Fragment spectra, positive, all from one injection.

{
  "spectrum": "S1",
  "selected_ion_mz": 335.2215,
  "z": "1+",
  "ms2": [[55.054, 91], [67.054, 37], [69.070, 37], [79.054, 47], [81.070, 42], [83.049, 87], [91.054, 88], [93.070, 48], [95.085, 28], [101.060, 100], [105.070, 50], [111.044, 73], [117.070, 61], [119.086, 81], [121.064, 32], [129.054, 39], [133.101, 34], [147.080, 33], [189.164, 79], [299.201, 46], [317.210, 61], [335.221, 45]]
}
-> The ion is C20H31O4+. Confidence 1.00. Retention time: 5.4 min.
Assigned peaks: m/z 335.221 precursor; m/z 317.210 C20H29O3+ loss of H2O; m/z 299.201 C20H27O2+ loss of 2 H2O; m/z 189.164 C14H21+ loss of C6H10O4; m/z 147.080 C10H11O+ loss of C10H20O3; m/z 133.101 C10H13+; m/z 129.054 C6H9O3+; m/z 121.064 C8H9O+; m/z 119.086 C9H11+; m/z 117.070 C9H9+; m/z 111.044 C6H7O2+; m/z 105.070 C8H9+; m/z 101.060 C5H9O2+; m/z 95.085 C7H11+; m/z 93.070 C7H9+; m/z 91.054 C7H7+; m/z 83.049 C5H7O+; m/z 81.070 C6H9+; m/z 79.054 C6H7+; m/z 69.070 C5H9+; m/z 67.054 C5H7+; m/z 55.054 C4H7+

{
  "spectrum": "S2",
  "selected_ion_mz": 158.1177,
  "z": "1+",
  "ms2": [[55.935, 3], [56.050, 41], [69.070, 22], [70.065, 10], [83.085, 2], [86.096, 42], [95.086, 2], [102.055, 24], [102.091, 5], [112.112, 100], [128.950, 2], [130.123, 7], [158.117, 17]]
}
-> Likely formula C8H15NO2 ([M+H]+, ion C8H16NO2+). Confidence 0.87. Retention time: 5.4 min.
Assigned peaks: m/z 158.117 precursor; m/z 130.123 C7H16NO+ loss of CO; m/z 112.112 C7H14N+ loss of CH2O2; m/z 102.091 C5H12NO+ loss of C3H4O; m/z 102.055 C4H8NO2+ loss of C4H8; m/z 86.096 C5H12N+ loss of C3H4O2; m/z 70.065 C4H8N+ loss of C4H8O2; m/z 69.070 C5H9+ loss of C3H7NO2; m/z 56.050 C3H6N+ loss of C5H10O2
Candidates for C8H15NO2 [M+H]+, with the chance of each: 2-(ethenylamino)-4-methylpentanoic acid, C=CNC(CC(C)C)C(=O)O: 13%; 2-methyl-4-(2-methylpropyl)-1,3-oxazolidin-5-one, CC(C)CC1NC(C)OC1=O: 4%; something else: 83%

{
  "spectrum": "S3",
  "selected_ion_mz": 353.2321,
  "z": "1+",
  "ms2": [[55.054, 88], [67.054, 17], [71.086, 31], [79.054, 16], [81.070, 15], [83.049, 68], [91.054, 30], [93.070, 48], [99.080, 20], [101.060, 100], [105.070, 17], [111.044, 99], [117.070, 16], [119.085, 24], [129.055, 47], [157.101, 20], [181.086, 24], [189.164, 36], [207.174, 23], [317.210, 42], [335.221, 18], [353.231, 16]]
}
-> The ion is C20H33O5+. Confidence 1.00. Retention time: 5.4 min.
Assigned peaks: m/z 353.231 precursor; m/z 335.221 C20H31O4+ loss of H2O; m/z 317.210 C20H29O3+ loss of 2 H2O; m/z 207.174 C14H23O+ loss of C6H10O4; m/z 189.164 C14H21+ loss of C6H12O5; m/z 181.086 C10H13O3+ loss of C10H20O2; m/z 157.101 C12H13+ loss of C8H20O5; m/z 129.055 C6H9O3+; m/z 119.085 C9H11+; m/z 117.070 C9H9+; m/z 111.044 C6H7O2+; m/z 105.070 C8H9+; m/z 101.060 C5H9O2+; m/z 99.080 C6H11O+; m/z 93.070 C7H9+; m/z 91.054 C7H7+; m/z 83.049 C5H7O+; m/z 81.070 C6H9+; m/z 79.054 C6H7+; m/z 71.086 C5H11+; m/z 67.054 C5H7+; m/z 55.054 C4H7+

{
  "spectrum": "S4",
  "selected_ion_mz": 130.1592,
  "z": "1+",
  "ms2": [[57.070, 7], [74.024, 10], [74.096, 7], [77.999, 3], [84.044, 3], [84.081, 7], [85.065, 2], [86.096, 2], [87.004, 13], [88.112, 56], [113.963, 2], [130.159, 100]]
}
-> The ion is C8H20N+. Class: Organonitrogen compounds. Confidence 1.00. Retention time: 5.4 min.
Assigned peaks: m/z 130.159 precursor; m/z 88.112 C5H14N+ loss of C3H6; m/z 86.096 C5H12N+ loss of C3H8; m/z 74.096 C4H12N+ loss of C4H8; m/z 57.070 C4H9+ loss of C4H11N

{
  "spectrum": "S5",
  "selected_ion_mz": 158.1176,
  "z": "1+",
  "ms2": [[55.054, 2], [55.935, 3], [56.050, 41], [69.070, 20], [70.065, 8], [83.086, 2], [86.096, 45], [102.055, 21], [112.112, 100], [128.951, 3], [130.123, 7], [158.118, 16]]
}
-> Likely formula C8H15NO2 ([M+H]+, ion C8H16NO2+). Confidence 0.87. Retention time: 5.5 min.
Assigned peaks: m/z 158.118 precursor; m/z 130.123 C7H16NO+ loss of CO; m/z 112.112 C7H14N+ loss of CH2O2; m/z 102.055 C4H8NO2+ loss of C4H8; m/z 86.096 C5H12N+ loss of C3H4O2; m/z 70.065 C4H8N+ loss of C4H8O2; m/z 69.070 C5H9+ loss of C3H7NO2; m/z 56.050 C3H6N+ loss of C5H10O2
Candidates for C8H15NO2 [M+H]+, with the chance of each: 2-(ethenylamino)-4-methylpentanoic acid, C=CNC(CC(C)C)C(=O)O: 13%; 2-methyl-4-(2-methylpropyl)-1,3-oxazolidin-5-one, CC(C)CC1NC(C)OC1=O: 4%; something else: 83%

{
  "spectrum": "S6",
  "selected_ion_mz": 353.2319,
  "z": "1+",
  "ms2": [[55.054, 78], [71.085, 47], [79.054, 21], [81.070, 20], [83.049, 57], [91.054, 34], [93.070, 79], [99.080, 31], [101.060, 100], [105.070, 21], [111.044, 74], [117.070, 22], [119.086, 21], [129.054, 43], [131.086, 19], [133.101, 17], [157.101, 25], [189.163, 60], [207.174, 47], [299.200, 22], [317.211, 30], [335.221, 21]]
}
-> The ion is C20H33O5+. Confidence 1.00. Retention time: 5.5 min.
Assigned peaks: m/z 335.221 C20H31O4+ loss of H2O; m/z 317.211 C20H29O3+ loss of 2 H2O; m/z 299.200 C20H27O2+ loss of 3 H2O; m/z 207.174 C14H23O+ loss of C6H10O4; m/z 189.163 C14H21+ loss of C6H12O5; m/z 157.101 C12H13+ loss of C8H20O5; m/z 133.101 C10H13+; m/z 131.086 C10H11+; m/z 129.054 C6H9O3+; m/z 119.086 C9H11+; m/z 117.070 C9H9+; m/z 111.044 C6H7O2+; m/z 105.070 C8H9+; m/z 101.060 C5H9O2+; m/z 99.080 C6H11O+; m/z 93.070 C7H9+; m/z 91.054 C7H7+; m/z 83.049 C5H7O+; m/z 81.070 C6H9+; m/z 79.054 C6H7+; m/z 71.085 C5H11+; m/z 55.054 C4H7+

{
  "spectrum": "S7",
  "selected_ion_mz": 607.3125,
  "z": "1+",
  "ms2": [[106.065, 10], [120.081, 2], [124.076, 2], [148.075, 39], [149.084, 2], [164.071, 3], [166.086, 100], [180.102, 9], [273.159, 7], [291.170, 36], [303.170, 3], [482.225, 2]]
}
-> The ion is C33H43N4O7+. Class: Tetrapyrroles and derivatives. Confidence 0.97. Retention time: 5.5 min.
Assigned peaks: m/z 291.170 C16H23N2O3+; m/z 273.159 C16H21N2O2+; m/z 180.102 C10H14NO2+; m/z 166.086 C9H12NO2+; m/z 148.075 C9H10NO+; m/z 106.065 C7H8N+

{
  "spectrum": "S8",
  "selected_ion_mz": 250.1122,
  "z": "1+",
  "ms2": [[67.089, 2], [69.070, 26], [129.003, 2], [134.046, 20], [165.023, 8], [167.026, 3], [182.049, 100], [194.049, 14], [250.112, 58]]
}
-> Likely formula C11H15N5S ([M+H]+, ion C11H16N5S+). Class: Imidazopyrimidines. Confidence 0.95. Retention time: 5.5 min.
Assigned peaks: m/z 250.112 precursor; m/z 194.049 C7H8N5S+ loss of C4H8; m/z 182.049 C6H8N5S+ loss of C5H8; m/z 165.023 C6H5N4S+ loss of C5H11N; m/z 134.046 C5H4N5+ loss of C6H12S; m/z 69.070 C5H9+ loss of C6H7N5S
Candidates for C11H15N5S [M+H]+, with the chance of each: N-(3-methylbut-2-enyl)-2-methylsulfanyl-7H-purin-6-amine, CSc1nc(NCC=C(C)C)c2[nH]cnc2n1: 34%; something else: 66%

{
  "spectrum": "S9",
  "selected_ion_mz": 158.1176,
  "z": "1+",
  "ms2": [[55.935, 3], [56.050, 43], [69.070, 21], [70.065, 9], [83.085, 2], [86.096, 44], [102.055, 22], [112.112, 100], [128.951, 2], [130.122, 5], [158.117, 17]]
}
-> Likely formula C8H15NO2 ([M+H]+, ion C8H16NO2+). Confidence 0.87. Retention time: 5.5 min.
Assigned peaks: m/z 158.117 precursor; m/z 130.122 C7H16NO+ loss of CO; m/z 112.112 C7H14N+ loss of CH2O2; m/z 102.055 C4H8NO2+ loss of C4H8; m/z 86.096 C5H12N+ loss of C3H4O2; m/z 70.065 C4H8N+ loss of C4H8O2; m/z 69.070 C5H9+ loss of C3H7NO2; m/z 56.050 C3H6N+ loss of C5H10O2
Candidates for C8H15NO2 [M+H]+, with the chance of each: 2-(ethenylamino)-4-methylpentanoic acid, C=CNC(CC(C)C)C(=O)O: 13%; 2-methyl-4-(2-methylpropyl)-1,3-oxazolidin-5-one, CC(C)CC1NC(C)OC1=O: 4%; something else: 83%

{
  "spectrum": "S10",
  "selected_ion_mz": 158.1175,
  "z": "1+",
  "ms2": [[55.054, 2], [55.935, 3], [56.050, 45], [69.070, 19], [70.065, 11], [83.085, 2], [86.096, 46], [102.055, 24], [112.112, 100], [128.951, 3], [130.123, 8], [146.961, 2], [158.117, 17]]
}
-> Likely formula C8H15NO2 ([M+H]+, ion C8H16NO2+). Confidence 0.87. Retention time: 5.6 min.
Assigned peaks: m/z 158.117 precursor; m/z 130.123 C7H16NO+ loss of CO; m/z 112.112 C7H14N+ loss of CH2O2; m/z 102.055 C4H8NO2+ loss of C4H8; m/z 86.096 C5H12N+ loss of C3H4O2; m/z 70.065 C4H8N+ loss of C4H8O2; m/z 69.070 C5H9+ loss of C3H7NO2; m/z 56.050 C3H6N+ loss of C5H10O2
Candidates for C8H15NO2 [M+H]+, with the chance of each: 2-(ethenylamino)-4-methylpentanoic acid, C=CNC(CC(C)C)C(=O)O: 13%; 2-methyl-4-(2-methylpropyl)-1,3-oxazolidin-5-one, CC(C)CC1NC(C)OC1=O: 4%; something else: 83%

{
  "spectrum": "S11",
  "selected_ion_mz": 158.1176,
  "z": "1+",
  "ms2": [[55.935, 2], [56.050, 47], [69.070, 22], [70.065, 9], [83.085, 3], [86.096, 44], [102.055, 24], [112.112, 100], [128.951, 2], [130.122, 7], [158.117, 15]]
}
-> Likely formula C8H15NO2 ([M+H]+, ion C8H16NO2+). Class: Carboxylic acids and derivatives. Confidence 0.87. Retention time: 5.6 min.
Assigned peaks: m/z 158.117 precursor; m/z 130.122 C7H16NO+ loss of CO; m/z 112.112 C7H14N+ loss of CH2O2; m/z 102.055 C4H8NO2+ loss of C4H8; m/z 86.096 C5H12N+ loss of C3H4O2; m/z 70.065 C4H8N+ loss of C4H8O2; m/z 69.070 C5H9+ loss of C3H7NO2; m/z 56.050 C3H6N+ loss of C5H10O2
Candidates for C8H15NO2 [M+H]+, with the chance of each: 2-(ethenylamino)-4-methylpentanoic acid, C=CNC(CC(C)C)C(=O)O: 13%; 2-methyl-4-(2-methylpropyl)-1,3-oxazolidin-5-one, CC(C)CC1NC(C)OC1=O: 4%; something else: 83%

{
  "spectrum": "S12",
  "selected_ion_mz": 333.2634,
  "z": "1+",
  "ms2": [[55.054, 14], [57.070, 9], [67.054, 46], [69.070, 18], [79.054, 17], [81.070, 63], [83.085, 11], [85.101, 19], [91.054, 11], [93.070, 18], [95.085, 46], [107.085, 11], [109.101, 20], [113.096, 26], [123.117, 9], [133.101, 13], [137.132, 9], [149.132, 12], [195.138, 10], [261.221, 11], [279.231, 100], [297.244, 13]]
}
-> Likely formula C18H36O5 ([M+H]+, ion C18H37O5+). Class: Fatty Acyls. Confidence 0.98. Retention time: 5.7 min.
Assigned peaks: m/z 279.231 C18H31O2+ loss of 3 H2O; m/z 261.221 C18H29O+ loss of H8O4; m/z 149.132 C11H17+ loss of C7H20O5; m/z 137.132 C10H17+ loss of C8H20O5; m/z 133.101 C10H13+; m/z 123.117 C9H15+; m/z 113.096 C7H13O+; m/z 109.101 C8H13+; m/z 107.085 C8H11+; m/z 95.085 C7H11+; m/z 93.070 C7H9+; m/z 91.054 C7H7+; m/z 85.101 C6H13+; m/z 83.085 C6H11+; m/z 81.070 C6H9+; m/z 79.054 C6H7+; m/z 69.070 C5H9+; m/z 67.054 C5H7+; m/z 57.070 C4H9+; m/z 55.054 C4H7+
Candidates for C18H36O5 [M+H]+, with the chance of each: CCCCCC(O)C(O)CC(O)CCCCCCCCC(=O)O (in silico): 5%; 9,10,13-trihydroxystearic acid, CCCCCC(O)CCC(O)C(O)CCCCCCCC(=O)O: 4%; 9,12,13-trihydroxyoctadecanoic acid, CCCCCC(O)C(O)CCC(O)CCCCCCCC(=O)O (in silico): 3%; something else: 88%

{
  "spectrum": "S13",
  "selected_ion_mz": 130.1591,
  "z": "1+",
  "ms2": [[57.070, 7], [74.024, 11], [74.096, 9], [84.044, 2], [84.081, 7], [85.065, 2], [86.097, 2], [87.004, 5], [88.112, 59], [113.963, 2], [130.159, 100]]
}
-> The ion is C8H20N+. Class: Organonitrogen compounds. Confidence 1.00. Retention time: 5.7 min.
Assigned peaks: m/z 130.159 precursor; m/z 88.112 C5H14N+ loss of C3H6; m/z 74.096 C4H12N+ loss of C4H8; m/z 57.070 C4H9+ loss of C4H11N

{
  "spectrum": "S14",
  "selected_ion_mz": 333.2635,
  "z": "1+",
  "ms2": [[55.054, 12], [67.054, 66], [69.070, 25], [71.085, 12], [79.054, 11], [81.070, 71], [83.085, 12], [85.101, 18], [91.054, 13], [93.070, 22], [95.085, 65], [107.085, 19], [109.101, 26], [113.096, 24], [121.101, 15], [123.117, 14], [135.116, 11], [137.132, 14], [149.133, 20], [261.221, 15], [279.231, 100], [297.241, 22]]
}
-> Likely formula C18H36O5 ([M+H]+, ion C18H37O5+). Class: Fatty Acyls. Confidence 0.99. Retention time: 5.7 min.
Assigned peaks: m/z 297.241 C18H33O3+ loss of 2 H2O; m/z 279.231 C18H31O2+ loss of 3 H2O; m/z 261.221 C18H29O+ loss of H8O4; m/z 149.133 C11H17+ loss of C7H20O5; m/z 137.132 C10H17+ loss of C8H20O5; m/z 135.116 C10H15+ loss of C8H22O5; m/z 123.117 C9H15+; m/z 121.101 C9H13+; m/z 113.096 C7H13O+; m/z 109.101 C8H13+; m/z 107.085 C8H11+; m/z 95.085 C7H11+; m/z 93.070 C7H9+; m/z 91.054 C7H7+; m/z 85.101 C6H13+; m/z 83.085 C6H11+; m/z 81.070 C6H9+; m/z 79.054 C6H7+; m/z 71.085 C5H11+; m/z 69.070 C5H9+; m/z 67.054 C5H7+; m/z 55.054 C4H7+
Candidates for C18H36O5 [M+H]+, with the chance of each: CCCCCC(O)C(O)CC(O)CCCCCCCCC(=O)O (in silico): 5%; 9,10,13-trihydroxystearic acid, CCCCCC(O)CCC(O)C(O)CCCCCCCC(=O)O: 4%; 9,12,13-trihydroxyoctadecanoic acid, CCCCCC(O)C(O)CCC(O)CCCCCCCC(=O)O (in silico): 3%; something else: 88%

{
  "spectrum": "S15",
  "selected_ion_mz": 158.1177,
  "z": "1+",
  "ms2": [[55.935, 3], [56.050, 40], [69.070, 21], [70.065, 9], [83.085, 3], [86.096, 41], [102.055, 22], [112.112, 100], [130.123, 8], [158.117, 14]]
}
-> Likely formula C8H15NO2 ([M+H]+, ion C8H16NO2+). Confidence 0.87. Retention time: 5.8 min.
Assigned peaks: m/z 158.117 precursor; m/z 130.123 C7H16NO+ loss of CO; m/z 112.112 C7H14N+ loss of CH2O2; m/z 102.055 C4H8NO2+ loss of C4H8; m/z 86.096 C5H12N+ loss of C3H4O2; m/z 70.065 C4H8N+ loss of C4H8O2; m/z 69.070 C5H9+ loss of C3H7NO2; m/z 56.050 C3H6N+ loss of C5H10O2
Candidates for C8H15NO2 [M+H]+, with the chance of each: 2-(ethenylamino)-4-methylpentanoic acid, C=CNC(CC(C)C)C(=O)O: 13%; 2-methyl-4-(2-methylpropyl)-1,3-oxazolidin-5-one, CC(C)CC1NC(C)OC1=O: 4%; something else: 83%

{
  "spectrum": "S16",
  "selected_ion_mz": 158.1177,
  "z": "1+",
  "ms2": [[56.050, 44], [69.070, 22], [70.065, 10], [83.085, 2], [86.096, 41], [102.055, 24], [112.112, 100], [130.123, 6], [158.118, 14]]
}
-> Likely formula C8H15NO2 ([M+H]+, ion C8H16NO2+). Confidence 0.87. Retention time: 5.8 min.
Assigned peaks: m/z 158.118 precursor; m/z 130.123 C7H16NO+ loss of CO; m/z 112.112 C7H14N+ loss of CH2O2; m/z 102.055 C4H8NO2+ loss of C4H8; m/z 86.096 C5H12N+ loss of C3H4O2; m/z 70.065 C4H8N+ loss of C4H8O2; m/z 69.070 C5H9+ loss of C3H7NO2; m/z 56.050 C3H6N+ loss of C5H10O2
Candidates for C8H15NO2 [M+H]+, with the chance of each: 2-(ethenylamino)-4-methylpentanoic acid, C=CNC(CC(C)C)C(=O)O: 13%; 2-methyl-4-(2-methylpropyl)-1,3-oxazolidin-5-one, CC(C)CC1NC(C)OC1=O: 4%; something else: 83%

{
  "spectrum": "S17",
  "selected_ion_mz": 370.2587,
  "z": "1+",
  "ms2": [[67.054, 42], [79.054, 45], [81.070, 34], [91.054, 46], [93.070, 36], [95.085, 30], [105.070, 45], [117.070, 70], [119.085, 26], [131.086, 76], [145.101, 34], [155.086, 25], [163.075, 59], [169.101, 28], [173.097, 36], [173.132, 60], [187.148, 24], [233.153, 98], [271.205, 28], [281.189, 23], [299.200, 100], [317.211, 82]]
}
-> [M+NH4]+ of C20H32O5: Prostaglandin E2, CCCCCC(O)C=CC1C(O)CC(=O)C1CC=CCCCC(=O)O, or an isomer much like it. Class: Fatty Acyls. Confidence 0.90. Retention time: 5.8 min.
Assigned peaks: m/z 317.211 C20H29O3+ loss of 2 H2O + NH3; m/z 299.200 C20H27O2+ loss of H9NO3; m/z 281.189 C20H25O+ loss of H11NO4; m/z 271.205 C19H27O+ loss of CH9NO4; m/z 187.148 C14H19+ loss of C6H17NO5; m/z 173.132 C13H17+ loss of C7H19NO5; m/z 173.097 C12H13O+ loss of C8H23NO4; m/z 169.101 C13H13+; m/z 163.075 C10H11O2+; m/z 155.086 C12H11+; m/z 145.101 C11H13+; m/z 131.086 C10H11+; m/z 119.085 C9H11+; m/z 117.070 C9H9+; m/z 105.070 C8H9+; m/z 95.085 C7H11+; m/z 93.070 C7H9+; m/z 91.054 C7H7+; m/z 81.070 C6H9+; m/z 79.054 C6H7+; m/z 67.054 C5H7+
Candidates for C20H32O5 [M+NH4]+, with the chance of each: Prostaglandin E2, CCCCCC(O)C=CC1C(O)CC(=O)C1CC=CCCCC(=O)O: 34%; PGI2, CCCCCC(O)C=CC1C(O)CC2OC(=CCCCC(=O)O)CC21: 6%; CCCCCC=CCC(O)C=CC1C(=O)CC(O)C1CCCC(=O)O: 6%; CCCCC(O)CC=CC1C(O)CC(=O)C1CC=CCCCC(=O)O: 4%; CCCCCC(O)C=CC1C(O)CC2OCC(=CCCCC(=O)O)C21: 3%; something else: 47%

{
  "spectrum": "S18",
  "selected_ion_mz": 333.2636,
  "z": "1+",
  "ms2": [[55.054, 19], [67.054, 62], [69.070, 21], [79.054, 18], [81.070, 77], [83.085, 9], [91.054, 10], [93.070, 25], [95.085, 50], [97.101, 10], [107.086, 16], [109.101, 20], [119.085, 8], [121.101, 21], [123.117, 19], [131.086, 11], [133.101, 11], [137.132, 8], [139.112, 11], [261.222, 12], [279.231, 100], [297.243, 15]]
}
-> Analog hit: 13,14-dihydro Prostaglandin F1-alpha | CCCCCC(O)CCC1C(O)CC(O)C1CCCCCCC(=O)O | [M+H]+ | delta -26.0157 | -C2H2. So [M+H]+ of C18H36O5. Probably C2H2 fewer; the site is not known. The link is tentative. Retention time: 5.9 min.
Assigned peaks: m/z 297.243 C18H33O3+ loss of 2 H2O; m/z 279.231 C18H31O2+ loss of 3 H2O; m/z 137.132 C10H17+ loss of C8H20O5; m/z 133.101 C10H13+; m/z 131.086 C10H11+; m/z 123.117 C9H15+; m/z 121.101 C9H13+; m/z 119.085 C9H11+; m/z 109.101 C8H13+; m/z 107.086 C8H11+; m/z 97.101 C7H13+; m/z 95.085 C7H11+; m/z 93.070 C7H9+; m/z 91.054 C7H7+; m/z 83.085 C6H11+; m/z 81.070 C6H9+; m/z 79.054 C6H7+; m/z 69.070 C5H9+; m/z 67.054 C5H7+; m/z 55.054 C4H7+

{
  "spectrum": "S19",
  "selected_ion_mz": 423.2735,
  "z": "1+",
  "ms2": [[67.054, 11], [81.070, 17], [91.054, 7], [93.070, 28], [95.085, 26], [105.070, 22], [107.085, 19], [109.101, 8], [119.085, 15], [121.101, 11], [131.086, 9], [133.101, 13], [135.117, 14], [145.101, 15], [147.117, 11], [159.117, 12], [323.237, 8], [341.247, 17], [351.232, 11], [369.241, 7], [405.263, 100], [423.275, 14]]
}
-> The ion is C24H39O6+. Confidence 0.97. Retention time: 5.9 min.
Assigned peaks: m/z 423.275 precursor; m/z 405.263 C24H37O5+ loss of H2O; m/z 369.241 C24H33O3+ loss of 3 H2O; m/z 351.232 C24H31O2+ loss of H8O4; m/z 341.247 C23H33O2+ loss of CH6O4; m/z 323.237 C23H31O+ loss of CH8O5; m/z 159.117 C12H15+; m/z 147.117 C11H15+; m/z 145.101 C11H13+; m/z 135.117 C10H15+; m/z 133.101 C10H13+; m/z 131.086 C10H11+; m/z 121.101 C9H13+; m/z 119.085 C9H11+; m/z 109.101 C8H13+; m/z 107.085 C8H11+; m/z 105.070 C8H9+; m/z 95.085 C7H11+; m/z 93.070 C7H9+; m/z 91.054 C7H7+; m/z 81.070 C6H9+; m/z 67.054 C5H7+

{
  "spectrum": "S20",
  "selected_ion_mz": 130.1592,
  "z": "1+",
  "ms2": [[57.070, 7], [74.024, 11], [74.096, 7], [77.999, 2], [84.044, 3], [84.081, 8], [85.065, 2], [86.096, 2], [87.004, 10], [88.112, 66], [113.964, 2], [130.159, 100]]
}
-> The ion is C8H20N+. Class: Organonitrogen compounds. Confidence 1.00. Retention time: 5.9 min.
Assigned peaks: m/z 130.159 precursor; m/z 88.112 C5H14N+ loss of C3H6; m/z 74.096 C4H12N+ loss of C4H8; m/z 57.070 C4H9+ loss of C4H11N

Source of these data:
Sample origin: Mus musculus
Mass spectrometer: Q Exactive
Data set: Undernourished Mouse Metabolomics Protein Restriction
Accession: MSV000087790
